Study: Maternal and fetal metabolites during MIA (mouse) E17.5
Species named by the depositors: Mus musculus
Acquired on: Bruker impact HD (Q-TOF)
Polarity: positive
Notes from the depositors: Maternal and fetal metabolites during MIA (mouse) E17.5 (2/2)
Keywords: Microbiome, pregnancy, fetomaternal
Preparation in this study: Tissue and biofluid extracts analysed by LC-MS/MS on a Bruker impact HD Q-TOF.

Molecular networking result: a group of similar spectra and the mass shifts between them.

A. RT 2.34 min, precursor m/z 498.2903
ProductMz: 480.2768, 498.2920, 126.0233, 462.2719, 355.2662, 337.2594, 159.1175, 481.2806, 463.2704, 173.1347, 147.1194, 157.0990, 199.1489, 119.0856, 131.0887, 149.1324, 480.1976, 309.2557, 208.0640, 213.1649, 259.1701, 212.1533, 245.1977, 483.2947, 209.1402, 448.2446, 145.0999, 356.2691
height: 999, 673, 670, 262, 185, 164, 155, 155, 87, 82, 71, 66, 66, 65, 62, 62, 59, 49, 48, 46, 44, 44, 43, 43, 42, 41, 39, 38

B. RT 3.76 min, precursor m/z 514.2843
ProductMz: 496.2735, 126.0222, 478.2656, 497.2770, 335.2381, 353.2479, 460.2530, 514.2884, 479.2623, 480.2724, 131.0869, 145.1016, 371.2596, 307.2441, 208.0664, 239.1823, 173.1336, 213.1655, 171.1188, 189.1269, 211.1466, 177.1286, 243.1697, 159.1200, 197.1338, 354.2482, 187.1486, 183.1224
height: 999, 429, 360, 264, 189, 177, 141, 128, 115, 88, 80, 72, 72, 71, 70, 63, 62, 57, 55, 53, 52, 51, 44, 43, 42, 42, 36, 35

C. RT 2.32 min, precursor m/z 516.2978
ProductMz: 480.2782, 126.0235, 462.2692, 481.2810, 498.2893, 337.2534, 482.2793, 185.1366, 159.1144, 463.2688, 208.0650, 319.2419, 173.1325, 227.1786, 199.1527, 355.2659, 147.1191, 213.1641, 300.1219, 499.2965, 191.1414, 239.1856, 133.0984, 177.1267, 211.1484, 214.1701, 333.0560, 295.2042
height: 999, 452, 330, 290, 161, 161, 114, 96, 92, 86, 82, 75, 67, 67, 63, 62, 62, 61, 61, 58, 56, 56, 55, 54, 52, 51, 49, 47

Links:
B to C: +2.0135, +H2
A to B: +15.9940, +O

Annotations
C: [M+H]+ of C26H45NO7S: taurohyocholic acid, CC(CCC(=O)NCCS(=O)(=O)O)C1CCC2C3C(O)C(O)C4CC(O)CCC4(C)C3CCC12C, or an isomer much like it. Class: Steroids and steroid derivatives.
B: The ion is C26H44NO7S+. Class: Steroids and steroid derivatives.
A: Fragments: 480.2768 C26H42NO5S+, 337.2594 C17H37O6+, 126.0233 C2H8NO3S+. The ion is C26H44NO6S+. Class: Steroids and steroid derivatives. Possibly formed in the source. Estimated probability 0.99.
